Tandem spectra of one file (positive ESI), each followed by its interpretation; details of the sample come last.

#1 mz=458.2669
101.070 (22, C4H9N2O+), 116.069 (9, C5H10NO2+), 128.106 (20, C7H14NO+), 156.101 (11, C8H14NO2+), 158.092 (6, C6H12N3O2+), 175.119 (25, C6H15N4O2+), 268.140 (7), 269.125 (9), 286.151 (13), 458.272 (100, C19H36N7O6+ precursor)
Assignment: Ion C19H36N7O6+, likely [M+H]+ of C19H35N7O6; structure open. Class: Polypeptides. Estimated probability 0.99. Elutes at 136 s.

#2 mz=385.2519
98.082 (20), 99.090 (86, C5H11N2+), 100.075 (47, C5H10NO+), 128.107 (100, C7H14NO+), 142.097 (23, C6H12N3O+), 156.101 (48, C8H14NO2+), 170.129 (24), 325.223 (23, C16H29N4O3+ (loss of CH4N2O)), 367.244 (51, C17H31N6O3+ (loss of H2O)), 385.254 (52, C17H33N6O4+ precursor)
Assignment: Ion C17H33N6O4+, likely [M+H]+ of C17H32N6O4; structure open. Class: Carboxylic acids and derivatives. Estimated probability 0.96. Elutes at 101 s.

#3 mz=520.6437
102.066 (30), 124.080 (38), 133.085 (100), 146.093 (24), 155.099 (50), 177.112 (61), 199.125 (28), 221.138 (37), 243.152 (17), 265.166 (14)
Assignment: Not annotated. Elutes at 393 s.

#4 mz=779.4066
120.080 (44, C8H10N+), 133.085 (32), 159.092 (85, C10H11N2+), 253.191 (32), 281.186 (100), 300.171 (34), 306.160 (44, C19H20N3O+), 313.155 (50), 334.155 (42), 499.234 (43)
Assignment: Ion C44H55N6O7+, likely [M+H]+ of C44H54N6O7; structure open. Estimated probability 0.94. Elutes at 601 s.

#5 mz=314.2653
95.085 (26, C7H11+), 105.069 (21, C8H9+), 113.095 (51, C7H13O+), 120.080 (34, C8H10N+), 121.101 (17, C9H13+), 266.248 (50, C17H32NO+ (loss of CH4O2)), 268.264 (27, C17H34NO+ (loss of CH2O2)), 278.245 (45, C18H32NO+ (loss of 2 H2O)), 284.258 (61, C17H34NO2+ (loss of CH2O)), 296.258 (100, C18H34NO2+ (loss of H2O))
Assignment: Composition C18H36NO3+; not identified further. Estimated probability 0.93. Elutes at 485 s.

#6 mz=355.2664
112.086 (22, C5H10N3+), 115.086 (14, C5H11N2O+), 116.070 (40, C5H10NO2+), 130.097 (12, C5H12N3O+), 158.092 (46, C6H12N3O2+), 163.148 (11, C12H19+), 175.119 (39, C6H15N4O2+), 296.222 (18, C17H30NO3+ (loss of CH5N3)), 338.243 (14, C18H32N3O3+ (loss of NH3)), 355.270 (100, C18H35N4O3+ precursor)
Assignment: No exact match. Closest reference: FA 18:1 amide of arginine ([M+H]+ 439.3643), shifted by -84.0939 (-C6H12). Formula C18H34N4O3, [M+H]+. Most simply C6H12 fewer (shorter chain), position undetermined. Elutes at 450 s.

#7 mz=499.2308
102.066 (29, C3H8N3O+), 120.080 (52, C8H10N+), 124.080 (31), 130.065 (36, C9H8N+), 133.085 (49), 159.092 (100, C10H11N2+), 170.060 (74, C11H8NO+), 234.127 (38, C17H16N+), 289.133 (32, C19H17N2O+), 306.160 (56, C19H20N3O+)
Assignment: Ion C29H31N4O4+, likely [M+H]+ of C29H30N4O4; structure open. Class: Polypeptides. Estimated probability 0.99. Elutes at 430 s.
Candidates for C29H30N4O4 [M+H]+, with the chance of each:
NC(Cc1c[nH]c2ccccc12)C(=O)NC(Cc1ccccc1)C(=O)NC(Cc1ccccc1)C(=O)O, p=50%
other, p=50%

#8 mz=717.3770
136.075 (9, C8H10NO+), 183.149 (28, C10H19N2O+), 211.144 (49, C11H19N2O2+), 233.129 (32), 261.123 (28), 297.108 (17), 324.228 (11), 394.161 (100), 395.165 (19), 717.380 (69, C35H53N6O10+ precursor)
Assignment: Ion C35H53N6O10+, likely [M+H]+ of C35H52N6O10; structure open. Class: Peptidomimetics. Estimated probability 1.00. Elutes at 308 s.

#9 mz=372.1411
100.110 (34, C6H14N+), 101.059 (30, C5H9O2+), 123.007 (100), 129.068 (33, C10H9+), 157.063 (41, C11H9O+), 159.043 (46, C10H7O2+), 215.039 (51), 215.108 (41), 232.133 (50, C14H18NO2+), 233.049 (34)
Assignment: Composition C20H22NO6+; not identified further. Another ion of the same compound would help confirm this. Estimated probability 0.94. Elutes at 447 s.

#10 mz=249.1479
95.084 (50, C7H11+), 97.063 (52, C6H9O+), 97.100 (100, C7H13+), 97.991 (23), 107.084 (34, C8H11+), 123.116 (21, C9H15+), 149.132 (52, C11H17+), 203.148 (51), 231.142 (69), 232.146 (29)
Assignment: Composition C15H21O3+; not identified further. Estimated probability 1.00. Elutes at 389 s.

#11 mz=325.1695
98.983 (19), 102.054 (15, C4H8NO2+), 155.042 (100, C4H8N2NaO3+), 155.085 (70, C12H11+), 169.028 (20), 183.079 (22, C13H11O+), 236.162 (14), 308.147 (46, C14H23NNaO5+ (loss of NH3)), 309.146 (12), 325.174 (77, C14H26N2NaO5+ precursor)
Assignment: Ion C14H26N2NaO5+, likely [M+Na]+ of C14H26N2O5; structure open. Estimated probability 0.90. Elutes at 389 s.
Candidates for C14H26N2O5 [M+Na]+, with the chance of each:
3-hydroxydecanoyl asparagine, CCCCCCCC(O)CC(=O)NC(CC(N)=O)C(=O)O (in silico), p=15%
other, p=85%

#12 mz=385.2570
99.090 (100, C5H11N2+), 100.074 (49, C5H10NO+), 128.106 (86, C7H14NO+), 153.101 (29, C8H13N2O+), 156.101 (65, C8H14NO2+), 170.129 (43, C8H16N3O+), 195.124 (22), 325.223 (36, C16H29N4O3+ (loss of CH4N2O)), 367.245 (66, C17H31N6O3+ (loss of H2O)), 385.255 (84, C17H33N6O4+ precursor)
Assignment: Ion C17H33N6O4+, likely [M+H]+ of C17H32N6O4; structure open. Estimated probability 0.99. Elutes at 144 s.

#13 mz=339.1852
98.982 (9), 102.053 (9, C4H8NO2+), 109.036 (7, C3H6N2NaO+), 155.042 (100, C4H8N2NaO3+), 224.162 (7), 225.145 (8), 250.176 (14), 322.162 (36, C15H25NNaO5+ (loss of NH3)), 323.166 (8), 339.190 (97, C15H28N2NaO5+ precursor)
Assignment: Ion C15H28N2NaO5+, likely [M+Na]+ of C15H28N2O5; structure open. Estimated probability 0.91. Elutes at 425 s.
Candidates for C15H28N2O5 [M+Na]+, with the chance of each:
3-hydroxyundecanoyl asparagine, CCCCCCCCC(O)CC(=O)NC(CC(N)=O)C(=O)O (in silico), p=19%
other, p=81%

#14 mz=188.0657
103.053 (54), 104.057 (23), 115.054 (42, C9H7+ (loss of H4NNaO2)), 118.063 (46), 118.942 (27), 120.079 (100), 121.082 (26), 130.066 (37, C9H8N+ (loss of H3NaO2)), 143.073 (37), 146.059 (41, C9H8NO+ (loss of H3NaO))
Assignment: Composition C9H11NNaO2+; not identified further. Class: Carboxylic acids and derivatives. Another ion of the same compound would help confirm this. Estimated probability 0.95. Elutes at 272 s.

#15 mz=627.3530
133.085 (12, C6H13O3+), 155.042 (6), 177.113 (4), 183.080 (3), 215.106 (3), 308.147 (10), 325.173 (100), 326.176 (17), 327.177 (5), 427.138 (3)
Assignment: Composition C28H52N4NaO10+; not identified further. Estimated probability 0.97. Elutes at 390 s.

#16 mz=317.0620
216.042 (5), 244.036 (7), 259.024 (3, C13H7O6+ (loss of C3H6O)), 272.031 (8), 273.038 (7), 274.047 (9), 301.034 (3), 302.042 (100), 303.046 (16), 317.066 (45, C16H13O7+ precursor)
Assignment: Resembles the [M+H]+ spectrum of a known compound (COc1cc(O)c2c(O)c3c(c(O)c2c1)C(=O)C(C)=CC3=O, m/z 301.0707); the precursor differs by +O. Likely C16H12O7, observed as [M+H]+. Reads as an extra oxygen (hydroxylated or oxidized form). The link is tentative. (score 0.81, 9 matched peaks). Elutes at 434 s.

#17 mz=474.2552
120.967 (8, C2H2O4P+), 133.084 (7, C6H13O3+), 195.003 (11), 225.999 (7), 311.256 (26), 351.251 (9, C19H36NaO4+), 413.208 (18, C19H35NaO6P+ (loss of C2H7NO)), 431.216 (100, C19H37NaO7P+ (loss of C2H5N)), 432.220 (21), 474.258 (28, C21H42NNaO7P+ precursor)
Assignment: Ion C21H42NNaO7P+, likely [M+Na]+ of C21H42NO7P; structure open. Class: Glycerophospholipids. Estimated probability 0.92. Elutes at 594 s.

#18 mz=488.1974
102.066 (8, C3H8N3O+), 124.080 (8), 133.085 (20, C6H13O3+), 144.077 (9), 159.044 (5, C10H7O2+), 166.090 (7), 181.060 (6), 211.068 (9), 215.106 (8, C14H15O2+), 488.200 (100, C22H31N3NaO8+ precursor)
Assignment: Composition C22H31N3NaO8+; not identified further. Another ion of the same compound would help confirm this. Estimated probability 0.94. Elutes at 384 s.

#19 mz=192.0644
98.059 (19), 104.052 (9), 116.049 (50, C8H6N+ (loss of C2H4O3)), 117.053 (9), 130.064 (15, C9H8N+ (loss of CH2O3)), 133.032 (7), 144.044 (100, C9H6NO+ (loss of CH4O2)), 144.079 (9), 145.047 (9), 162.055 (24, C9H8NO2+ (loss of CH2O))
Assignment: Ion C10H10NO3+, likely [M+H]+ of C10H9NO3; structure open. Estimated probability 0.85. Elutes at 116 s.

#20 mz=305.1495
102.053 (6, C4H8NO2+), 103.053 (6, C8H7+), 104.052 (40, C4H10NS+), 128.106 (100, C7H14NO+), 129.110 (6), 130.065 (6, C9H8N+), 131.049 (8, C9H7O+), 133.031 (29, C5H9O2S+), 150.058 (22, C5H12NO2S+), 156.101 (6, C8H14NO2+)
Assignment: Ion C13H25N2O4S+, likely [M+H]+ of C13H24N2O4S; structure open. Class: Carboxylic acids and derivatives. Estimated probability 0.97. Elutes at 304 s.

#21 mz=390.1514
123.007 (97), 140.033 (20, C6H6NO3+), 159.044 (66, C10H7O2+), 173.060 (11, C11H9O2+), 208.097 (13, C11H14NO3+), 215.107 (100, C14H15O2+), 216.110 (14), 232.133 (53, C14H18NO2+), 233.117 (19, C14H17O3+), 250.144 (39, C14H20NO3+)
Assignment: Ion C20H24NO7+, likely [M+H]+ of C20H23NO7; structure open. Estimated probability 0.98. Elutes at 446 s.
Candidates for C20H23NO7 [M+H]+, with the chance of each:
AI-77-F, CC(C)CC(NC(=O)C(O)C1C=CC(=O)O1)C1Cc2cccc(O)c2C(=O)O1, p=24%
CC(C)CC(NC(=O)C=C1C=CC(=O)O1)C(O)Cc1cccc(O)c1C(=O)O (in silico), p=3%
other, p=73%

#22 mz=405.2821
105.069 (7, C8H9+), 107.085 (7, C8H11+), 112.086 (17, C5H10N3+), 115.086 (10, C5H11N2O+), 116.070 (31, C5H10NO2+), 130.095 (10, C5H12N3O+), 158.093 (27), 175.119 (22, C6H15N4O2+), 367.078 (8), 405.285 (100, C22H37N4O3+ precursor)
Assignment: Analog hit: FA 18:3 amide of arginine | [M+H]+ | delta -30.0470 | -C2H6. Formula C22H36N4O3, [M+H]+. The formula is firmer than the structure. Elutes at 485 s.

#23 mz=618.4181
102.066 (79, C3H8N3O+), 120.080 (30, C8H10N+), 124.080 (71), 133.085 (100), 146.093 (30), 177.112 (38), 199.181 (33, C11H23N2O+), 227.175 (67, C12H23N2O2+), 233.165 (28, C14H21N2O+), 374.243 (24, C21H32N3O3+)
Assignment: Ion C33H56N5O6+, likely [M+H]+ of C33H55N5O6; structure open. Estimated probability 0.97. Elutes at 491 s.

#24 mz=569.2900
184.107 (16, C8H14N3O2+), 211.145 (24), 212.103 (24, C9H14N3O3+), 245.113 (100), 252.183 (19, C12H22N5O+), 267.131 (23), 325.138 (39, C15H21N2O6+), 325.187 (35), 359.156 (17), 569.294 (70, C25H41N6O9+ precursor)
Assignment: Ion C25H41N6O9+, likely [M+H]+ of C25H40N6O9; structure open. Class: Peptidomimetics. Estimated probability 0.94. Elutes at 221 s.

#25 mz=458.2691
101.070 (27, C4H9N2O+), 106.064 (9, C7H8N+), 116.070 (9, C5H10NO2+), 128.107 (27, C7H14NO+), 156.102 (12, C8H14NO2+), 158.092 (9, C6H12N3O2+), 175.119 (22), 269.121 (9), 286.150 (20), 458.272 (100, C19H36N7O6+ precursor)
Assignment: Ion C19H36N7O6+, likely [M+H]+ of C19H35N7O6; structure open. Estimated probability 0.96. Elutes at 97 s.

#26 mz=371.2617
95.085 (14, C7H11+), 112.086 (22, C5H10N3+), 114.101 (8, C5H12N3+), 115.085 (15, C5H11N2O+), 116.070 (41, C5H10NO2+), 158.092 (37, C6H12N3O2+), 175.119 (39), 294.206 (8, C17H28NO3+ (loss of CH7N3O)), 336.228 (11, C18H30N3O3+ (loss of H2O + NH3)), 371.264 (100, C18H35N4O4+ precursor)
Assignment: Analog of 3-hydroxydecanoyl arginine (CCCCCCCC(O)CC(=O)NC(=N)NCCCC(N)C(=O)O); mass difference +26.0157, +C2H2. Formula C18H34N4O4, [M+H]+. Treat the relationship as a lead only. Elutes at 408 s.

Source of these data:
Species: Photorhabdus or Xenorhabdus
MS platform: impact
Preparation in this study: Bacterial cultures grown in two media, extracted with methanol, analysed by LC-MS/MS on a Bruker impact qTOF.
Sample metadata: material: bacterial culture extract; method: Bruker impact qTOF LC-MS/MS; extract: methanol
Title: PhotoXeno Thai screen
Keywords: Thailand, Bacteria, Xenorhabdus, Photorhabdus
